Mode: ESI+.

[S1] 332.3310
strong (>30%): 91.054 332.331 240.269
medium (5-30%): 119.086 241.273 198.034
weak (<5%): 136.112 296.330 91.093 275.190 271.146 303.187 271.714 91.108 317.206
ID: Benzyl-dimethyl-tetradecylammonium, CCCCCCCCCCCCCC[N+](C)(C)Cc1ccccc1 or a close isomer (C23H42N, [M]+). Class: Benzene and substituted derivatives. Elutes at 1117 s.
Assigned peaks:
  332.331 C23H42N+ (precursor)
  240.269 C16H34N+
  136.112 C9H14N+
  119.086 C9H11+
  91.054 C7H7+
Structure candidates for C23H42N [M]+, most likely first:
  0.95 Benzyl-dimethyl-tetradecylammonium, CCCCCCCCCCCCCC[N+](C)(C)Cc1ccccc1
  0.05 not listed

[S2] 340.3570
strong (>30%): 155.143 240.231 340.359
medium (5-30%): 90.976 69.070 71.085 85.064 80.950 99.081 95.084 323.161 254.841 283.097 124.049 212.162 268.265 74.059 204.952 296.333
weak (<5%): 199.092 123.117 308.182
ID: Ion formula C22H46NO+; adduct and structure open. Elutes at 1068 s.
Assigned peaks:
  340.359 C22H46NO+ (precursor)
  240.231 C15H30NO+
  155.143 C10H19O+
  123.117 C9H15+
  99.081 C6H11O+
  85.064 C5H9O+
  71.085 C5H11+
  69.070 C5H9+
Structure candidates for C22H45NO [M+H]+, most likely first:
  0.14 Docosanamide, CCCCCCCCCCCCCCCCCCCCCC(N)=O
  0.04 N-(4-pentoxypent-4-enyl)-N-propylnonan-1-amine, C=C(CCCN(CCC)CCCCCCCCC)OCCCCC
  0.82 not listed

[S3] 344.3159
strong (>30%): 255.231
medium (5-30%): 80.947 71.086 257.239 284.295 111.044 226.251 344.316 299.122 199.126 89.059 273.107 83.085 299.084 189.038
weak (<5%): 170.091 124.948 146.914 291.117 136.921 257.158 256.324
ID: Ion formula C20H42NO3+; adduct and structure open. Elutes at 1095 s.
Assigned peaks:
  344.316 C20H42NO3+ (precursor)
  284.295 C18H38NO+
  255.231 C16H31O2+
  111.044 C6H7O2+
  83.085 C6H11+
  71.086 C5H11+

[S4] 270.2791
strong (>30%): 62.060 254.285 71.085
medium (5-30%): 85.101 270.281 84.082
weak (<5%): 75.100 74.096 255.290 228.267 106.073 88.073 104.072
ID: Likely formula C17H35NO ([M+H]+, ion C17H36NO+). Elutes at 1101 s.
Assigned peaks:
  270.281 C17H36NO+ (precursor)
  85.101 C6H13+
  71.085 C5H11+
  62.060 C2H8NO+

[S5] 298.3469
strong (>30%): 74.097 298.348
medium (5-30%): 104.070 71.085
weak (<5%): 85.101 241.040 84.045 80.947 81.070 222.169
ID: Ion formula C20H44N+; adduct and structure open. Class: Organonitrogen compounds. Elutes at 1128 s.
Assigned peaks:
  298.348 C20H44N+ (precursor)
  85.101 C6H13+
  74.097 C4H12N+
  71.085 C5H11+

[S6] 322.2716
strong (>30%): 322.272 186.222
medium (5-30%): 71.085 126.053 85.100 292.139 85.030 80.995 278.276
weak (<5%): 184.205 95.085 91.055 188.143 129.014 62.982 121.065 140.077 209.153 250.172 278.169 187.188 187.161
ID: Ion formula C18H37NNaO2+; adduct and structure open. This ion alone may not settle the call. Elutes at 1133 s.
Assigned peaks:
  322.272 C18H37NNaO2+ (precursor)
  186.222 C12H28N+
  184.205 C12H26N+
  126.053 C4H9NNaO2+
  95.085 C7H11+
  91.055 C7H7+
  80.995 C2H2NaO2+
  71.085 C5H11+

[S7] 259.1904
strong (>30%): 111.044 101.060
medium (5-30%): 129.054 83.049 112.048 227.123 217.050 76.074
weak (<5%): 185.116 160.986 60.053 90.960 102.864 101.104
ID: Likely formula C14H26O4 ([M+H]+, ion C14H27O4+). Class: Fatty Acyls. Elutes at 1155 s.
Assigned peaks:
  185.116 C10H17O3+
  129.054 C6H9O3+
  111.044 C6H7O2+
  101.060 C5H9O2+
  83.049 C5H7O+
Structure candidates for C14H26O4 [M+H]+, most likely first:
  0.25 Diisobutyl adipate, CC(C)COC(=O)CCCCC(=O)OCC(C)C
  0.14 dibutyladipate, CCCCOC(=O)CCCCC(=O)OCCCC
  0.61 not listed

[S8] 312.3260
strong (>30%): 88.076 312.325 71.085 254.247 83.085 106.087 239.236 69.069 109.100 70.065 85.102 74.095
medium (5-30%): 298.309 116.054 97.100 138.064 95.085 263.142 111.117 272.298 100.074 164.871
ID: Ion formula C20H42NO+; adduct and structure open. Elutes at 1081 s.
Assigned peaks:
  312.325 C20H42NO+ (precursor)
  298.309 C19H40NO+
  254.247 C16H32NO+
  239.236 C16H31O+
  111.117 C8H15+
  97.100 C7H13+
  95.085 C7H11+
  88.076 C4H10NO+
  83.085 C6H11+
  71.085 C5H11+
  70.065 C4H8N+
  69.069 C5H9+

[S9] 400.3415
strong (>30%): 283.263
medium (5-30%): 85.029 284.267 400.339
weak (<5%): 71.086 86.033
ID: Ion formula C23H46NO4+; adduct and structure open. Elutes at 1136 s.
Assigned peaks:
  400.339 C23H46NO4+ (precursor)
  283.263 C18H35O2+
  85.029 C4H5O2+
  71.086 C5H11+

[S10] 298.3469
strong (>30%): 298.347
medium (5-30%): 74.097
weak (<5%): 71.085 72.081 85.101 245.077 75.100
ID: Ion formula C20H44N+; adduct and structure open. Class: Organonitrogen compounds. Elutes at 1157 s.
Assigned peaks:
  298.347 C20H44N+ (precursor)
  85.101 C6H13+
  74.097 C4H12N+
  72.081 C4H10N+
  71.085 C5H11+

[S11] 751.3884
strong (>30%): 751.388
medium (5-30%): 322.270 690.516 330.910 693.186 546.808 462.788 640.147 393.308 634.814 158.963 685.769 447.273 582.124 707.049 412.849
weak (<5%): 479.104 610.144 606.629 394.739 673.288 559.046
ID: Not annotated. Elutes at 1134 s.

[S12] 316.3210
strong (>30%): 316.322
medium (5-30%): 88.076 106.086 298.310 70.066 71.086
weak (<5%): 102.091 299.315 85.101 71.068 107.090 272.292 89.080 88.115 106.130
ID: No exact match. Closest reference: 2,2'-(Tetradecylimino)diethanol, CCCCCCCCCCCCCCN(CCO)CCO ([M+H]+ 302.3054), shifted by +14.0157 (+CH2). So [M+H]+ of C19H41NO2. Suggests one more CH2 (methylated form or homolog). The scaffold is a hypothesis. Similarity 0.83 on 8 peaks. Elutes at 1092 s.
Assigned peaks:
  316.322 C19H42NO2+ (precursor)
  298.310 C19H40NO+
  106.086 C4H12NO2+
  102.091 C5H12NO+
  88.076 C4H10NO+
  85.101 C6H13+
  71.086 C5H11+
  70.066 C4H8N+

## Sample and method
Source: Homo sapiens
MS platform: 6540 Q-TOF LC/MS
Study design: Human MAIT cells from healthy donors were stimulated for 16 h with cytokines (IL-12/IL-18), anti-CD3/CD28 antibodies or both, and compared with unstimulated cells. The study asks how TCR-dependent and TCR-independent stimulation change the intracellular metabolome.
Sample metadata: material: MAIT cells (CD161+ TCR Va7.2+), intracellular extract; treatment: anti-CD3/CD28 antibodies; time: 16 h
Data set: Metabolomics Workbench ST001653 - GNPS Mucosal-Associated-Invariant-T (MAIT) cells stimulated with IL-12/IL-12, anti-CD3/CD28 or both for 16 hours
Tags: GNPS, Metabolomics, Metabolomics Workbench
